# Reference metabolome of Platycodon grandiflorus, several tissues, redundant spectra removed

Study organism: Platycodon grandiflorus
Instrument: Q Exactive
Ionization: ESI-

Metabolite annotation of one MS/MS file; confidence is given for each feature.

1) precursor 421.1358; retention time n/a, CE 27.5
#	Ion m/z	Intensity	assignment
1	59.0139	18	C2H3O2-
2	68.9981	4
3	71.0139	6	C3H3O2-
4	83.0139	3
5	85.0296	11	C4H5O2-
6	87.0089	4
7	89.0245	4	C3H5O3-
8	99.0090	6	C4H3O3-
9	101.0609	100	C5H9O2-
10	113.0247	7	C5H5O3-
11	113.9960	11	C4H2O4-•
12	115.0041	5	C4H3O4-
13	139.0036	5
14	157.0144	9	C6H5O5-
15	277.0566	15	C10H13O9-
16	301.0558	5
17	319.0678	5	C12H15O10-
18	421.1353	97	C17H25O12- precursor
Ion formula C17H25O12-; adduct and structure open. (p = 0.99)

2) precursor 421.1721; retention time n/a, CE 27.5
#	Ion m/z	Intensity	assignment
1	59.0139	73	C2H3O2-
2	75.0088	7	C2H3O3-
3	83.0503	6	C5H7O-
4	89.0245	4
5	97.0660	4	C6H9O-
6	99.0453	10	C5H7O2-
7	123.0816	6	C8H11O-
8	125.0610	21	C7H9O2-
9	135.0303	21	C4H7O5-
10	165.0920	4	C10H13O2-
11	167.0716	4
12	185.0822	22	C9H13O4-
13	225.1134	14	C12H17O4-
14	243.1241	16	C12H19O5-
15	285.1343	7	C14H21O6-
16	303.1452	100	C14H23O7-
17	304.1479	9
18	421.1714	37	C18H29O11- precursor
Ion formula C18H29O11-; adduct and structure open. (p = 0.98)

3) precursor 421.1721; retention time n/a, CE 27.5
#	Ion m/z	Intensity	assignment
1	59.0139	80	C2H3O2-
2	97.0657	5	C6H9O-
3	99.0453	11	C5H7O2-
4	101.0245	5	C4H5O3-
5	123.0819	6	C8H11O-
6	125.0609	21	C7H9O2-
7	135.0300	13	C4H7O5-
8	163.1131	6	C11H15O-
9	165.0922	5	C10H13O2-
10	167.0711	7	C9H11O3-
11	181.1234	4	C11H17O2-
12	185.0820	25	C9H13O4-
13	225.1136	15	C12H17O4-
14	243.1239	20	C12H19O5-
15	285.1346	10	C14H21O6-
16	303.1452	100	C14H23O7-
17	304.1484	7
18	421.1708	55	C18H29O11- precursor
Ion formula C18H29O11-; adduct and structure open. (p = 0.98)

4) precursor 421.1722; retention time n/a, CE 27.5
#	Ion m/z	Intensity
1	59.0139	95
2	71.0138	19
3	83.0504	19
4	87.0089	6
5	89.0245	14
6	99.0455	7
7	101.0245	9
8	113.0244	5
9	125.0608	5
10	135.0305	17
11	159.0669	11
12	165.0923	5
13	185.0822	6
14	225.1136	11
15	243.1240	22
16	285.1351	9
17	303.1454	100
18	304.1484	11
Unassigned.

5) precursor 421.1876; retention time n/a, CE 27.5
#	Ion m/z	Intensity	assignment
1	59.0138	9	C2H3O2-
2	109.0296	8	C6H5O2-
3	124.0168	7	C6H4O3-•
4	125.0245	13	C6H5O3-
5	137.0247	34	C7H5O3-
6	138.0327	12	C7H6O3-•
7	139.0404	15	C7H7O3-
8	151.0402	14	C8H7O3-
9	177.0560	11	C10H9O3-
10	180.0431	11	C9H8O4-•
11	181.0508	14	C9H9O4-
12	194.0589	9	C10H10O4-•
13	195.0666	32	C10H11O4-
14	209.0815	6	C11H13O4-
15	361.1293	11	C19H21O7- loss of C3H8O
16	391.1401	16	C20H23O8- loss of C2H6
17	406.1638	39	C21H26O8-•
18	421.1873	100	C22H29O8- precursor
Ion C22H29O8-, likely [M-H]- of C22H30O8; structure open. Likely class: Dibenzylbutane lignans. (p = 0.98).
Structure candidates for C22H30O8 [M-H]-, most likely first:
  20% 5,5'-Dimethoxysecoisolariciresinol, COc1cc(CC(CO)C(CO)Cc2cc(OC)c(O)c(OC)c2)cc(OC)c1O
  3% COCC(Cc1cc(OC)c(O)c(OC)c1)C(CO)Cc1cc(O)c(O)c(OC)c1 (in silico)
  77% other

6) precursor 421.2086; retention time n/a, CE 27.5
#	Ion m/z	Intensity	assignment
1	59.0139	100	C2H3O2-
2	71.0139	4
3	73.0295	6	C3H5O2-
4	101.0244	5	C4H5O3-
5	113.0251	2
Ion formula C19H33O10-; adduct and structure open. (p = 0.99)

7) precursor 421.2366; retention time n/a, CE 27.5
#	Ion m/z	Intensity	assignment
1	78.9592	44	O3P-
2	110.9855	72	CH4O4P-
3	152.9959	5	C3H6O5P-
4	185.0222	100	C4H10O6P-
5	186.0254	3
6	253.2176	23	C16H29O2-
Ion C20H38O7P-, likely [M-H]- of C20H39O7P; structure open. Likely class: Glycerophospholipids. (p = 0.93).
Structure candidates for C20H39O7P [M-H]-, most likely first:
  17% CCCCCCC=CCCCCCCCC(=O)OCC(O)COP(=O)(O)OC (in silico)
  83% other

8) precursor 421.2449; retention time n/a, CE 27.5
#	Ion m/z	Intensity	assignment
1	59.0139	100	C2H3O2-
2	71.0139	12	C3H3O2-
3	73.0295	4
4	83.0141	4
5	85.0296	7	C4H5O2-
6	89.0248	2
7	101.0245	9	C4H5O3-
8	113.0247	5	C5H5O3-
9	161.0464	3
10	361.2237	13	C18H33O7- loss of C2H4O2
11	379.2336	11	C18H35O8- loss of C2H2O
Ion formula C20H37O9-; adduct and structure open. Likely class: Fatty Acyls. (p = 1.00)

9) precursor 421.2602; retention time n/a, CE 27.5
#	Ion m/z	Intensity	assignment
1	59.0138	3	C2H3O2-
2	317.2487	6	C21H33O2-
3	377.2699	74	C23H37O4- loss of CO2
4	378.2738	9
5	421.2604	100	C24H37O6- precursor
Ion C24H37O6-, likely [M-H]- of C24H38O6; structure open. (p = 0.95)

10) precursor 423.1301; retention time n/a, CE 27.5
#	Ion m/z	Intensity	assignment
1	59.0138	100	C2H3O2-
2	71.0139	58	C3H3O2-
3	73.0295	7	C3H5O2-
4	81.0346	4
5	83.0139	16	C4H3O2-
6	85.0295	12	C4H5O2-
7	87.0450	5	C4H7O2-
8	89.0611	5	C4H9O2-
9	95.0140	5	C5H3O2-
10	101.0248	11	C4H5O3-
11	113.0247	10	C5H5O3-
12	121.0297	46	C7H5O2-
13	125.0248	6	C6H5O3-
14	131.0706	3
15	176.8173	3
16	233.1031	53	C10H17O6-
17	381.1178	6
18	423.1294	49	C20H23O10- precursor
Ion C20H23O10-, likely [M-H]- of C20H24O10; structure open. (p = 0.90)

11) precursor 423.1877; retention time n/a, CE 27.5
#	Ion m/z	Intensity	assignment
1	59.0139	100	C2H3O2-
2	71.0139	13	C3H3O2-
3	89.0246	14	C3H5O3-
4	101.0247	6	C4H5O3-
5	113.0249	4
6	115.9208	4
7	119.0353	5	C4H7O4-
8	149.0246	15	C8H5O3-
9	150.0324	21	C8H6O3-•
10	164.0481	8
11	165.0559	24	C9H9O3-
12	179.0568	4	C6H11O6-
13	179.0723	7	C10H11O3-
14	195.0665	12	C10H11O4-
15	223.0619	5	C11H11O5-
16	261.0081	4
17	375.1457	14
18	423.1905	4	C18H31O11- precursor
The ion is best explained as C18H31O11-.

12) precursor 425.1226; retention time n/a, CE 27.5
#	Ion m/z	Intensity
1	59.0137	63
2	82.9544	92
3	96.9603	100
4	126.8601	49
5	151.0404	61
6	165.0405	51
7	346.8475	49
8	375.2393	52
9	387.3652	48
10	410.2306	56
Not annotated.

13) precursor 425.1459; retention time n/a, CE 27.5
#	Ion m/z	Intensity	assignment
1	59.0139	89	C2H3O2-
2	71.0139	72	C3H3O2-
3	75.0239	39
4	85.0296	26	C4H5O2-
5	87.0241	89
6	89.0245	25	C3H5O3-
7	101.0244	33	C4H5O3-
8	105.0346	18	C7H5O-
9	109.0298	20	C6H5O2-
10	113.0247	27	C5H5O3-
11	119.0140	100
12	123.0453	15	C7H7O2-
13	131.0142	48
14	175.0765	70	C11H11O2-
15	183.0816	17	C13H11O-
16	201.1288	49	C14H17O-
17	245.0822	59	C14H13O4-
18	311.0779	18	C14H15O8-
Ion C20H25O10-, likely [M-H]- of C20H26O10; structure open. (p = 0.84)

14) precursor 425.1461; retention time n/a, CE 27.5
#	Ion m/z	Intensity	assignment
1	59.0138	4
2	93.0347	67	C6H5O-
3	137.0246	100	C7H5O3-
4	138.0280	3
Ion C20H25O10-, likely [M-H]- of C20H26O10; structure open. (p = 0.85)

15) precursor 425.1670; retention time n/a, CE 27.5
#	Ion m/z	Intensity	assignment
1	59.0139	65	C2H3O2-
2	71.0139	100	C3H3O2-
3	73.0295	29	C3H5O2-
4	83.0139	17	C4H3O2-
5	85.0297	34	C4H5O2-
6	89.0245	35	C3H5O3-
7	99.0090	12	C4H3O3-
8	101.0246	69	C4H5O3-
9	113.0247	48	C5H5O3-
10	119.0352	19	C4H7O4-
11	131.0353	8	C5H7O4-
12	143.0350	9	C6H7O4-
13	159.0301	9	C6H7O5-
14	161.0457	54	C6H9O5-
15	179.0561	26	C6H11O6-
16	221.0669	32	C8H13O7-
17	263.1137	28	C11H19O7-
18	425.1667	39	C17H29O12- precursor
Ion formula C17H29O12-; adduct and structure open. (p = 0.98)

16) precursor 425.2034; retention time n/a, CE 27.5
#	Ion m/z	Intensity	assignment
1	55.0188	11	C3H3O-
2	57.0345	7	C3H5O-
3	59.0139	60	C2H3O2-
4	71.0139	100	C3H3O2-
5	73.0295	36	C3H5O2-
6	83.0141	22	C4H3O2-
7	85.0297	51	C4H5O2-
8	87.0087	7	C3H3O3-
9	89.0245	28	C3H5O3-
10	95.0140	9	C5H3O2-
11	99.0090	16	C4H3O3-
12	101.0245	90	C4H5O3-
13	113.0246	52	C5H5O3-
14	119.0347	9	C4H7O4-
15	159.0302	7	C6H7O5-
16	161.0458	41	C6H9O5-
17	263.1497	56	C12H23O6-
18	425.2038	51	C18H33O11- precursor
Ion formula C18H33O11-; adduct and structure open. (p = 1.00)

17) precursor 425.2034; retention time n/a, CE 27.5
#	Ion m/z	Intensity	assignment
1	55.0188	11	C3H3O-
2	57.0345	7	C3H5O-
3	59.0139	60	C2H3O2-
4	71.0139	100	C3H3O2-
5	73.0295	36	C3H5O2-
6	83.0141	22	C4H3O2-
7	85.0297	51	C4H5O2-
8	87.0087	7	C3H3O3-
9	89.0245	28	C3H5O3-
10	95.0140	9	C5H3O2-
11	99.0090	16	C4H3O3-
12	101.0245	90	C4H5O3-
13	113.0246	52	C5H5O3-
14	119.0347	9	C4H7O4-
15	159.0302	7	C6H7O5-
16	161.0458	41	C6H9O5-
17	263.1497	56	C12H23O6-
18	425.2038	51	C18H33O11- precursor
Ion formula C18H33O11-; adduct and structure open. (p = 1.00)

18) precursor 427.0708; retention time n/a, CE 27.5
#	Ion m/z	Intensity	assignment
1	59.0138	8	C2H3O2-
2	68.9640	5
3	85.0296	9	C4H5O2-
4	87.0087	5	C3H3O3-
5	93.0346	11	C6H5O-
6	135.0454	23	C8H7O2-
7	147.0455	7	C9H7O2-
8	161.0246	28	C9H5O3-
9	163.0402	18	C9H7O3-
10	173.0462	5	C7H9O5-
11	175.0403	17	C10H7O3-
12	191.0187	9	C10H7O2S-
13	191.0563	80	C7H11O6-
14	192.0597	5
15	209.0279	71	C10H9O3S-
16	235.0075	19	C11H7O4S-
17	253.0178	11	C11H9O5S-
18	427.0706	100	C18H19O10S- precursor
Ion formula C18H19O10S-; adduct and structure open. Likely class: Organooxygen compounds. (p = 0.93)

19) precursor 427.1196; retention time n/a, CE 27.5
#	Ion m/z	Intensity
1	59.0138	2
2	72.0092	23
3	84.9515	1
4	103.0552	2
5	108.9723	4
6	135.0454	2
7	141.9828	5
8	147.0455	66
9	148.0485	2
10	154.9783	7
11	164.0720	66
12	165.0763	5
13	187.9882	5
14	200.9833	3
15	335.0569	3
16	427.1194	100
No confident match or formula.

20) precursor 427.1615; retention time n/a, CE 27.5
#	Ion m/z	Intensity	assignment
1	59.0139	60	C2H3O2-
2	63.0241	34	C5H3-
3	71.0139	54	C3H3O2-
4	83.0504	100	C5H7O-
5	85.0296	22	C4H5O2-
6	89.0246	38	C3H5O3-
7	101.0245	34	C4H5O3-
8	113.0248	20	C5H5O3-
9	119.0355	14	C4H7O4-
10	127.0403	50	C6H7O3-
11	129.0713	28	C10H9-
12	149.0246	17	C8H5O3-
13	164.0480	14	C9H8O3-•
14	185.0975	16	C13H13O-
15	208.0382	16	C10H8O5-•
16	223.0614	41	C11H11O5-
17	381.1772	17
18	427.1579	42	C20H27O10- precursor
Ion formula C20H27O10-; adduct and structure open. (p = 1.00)
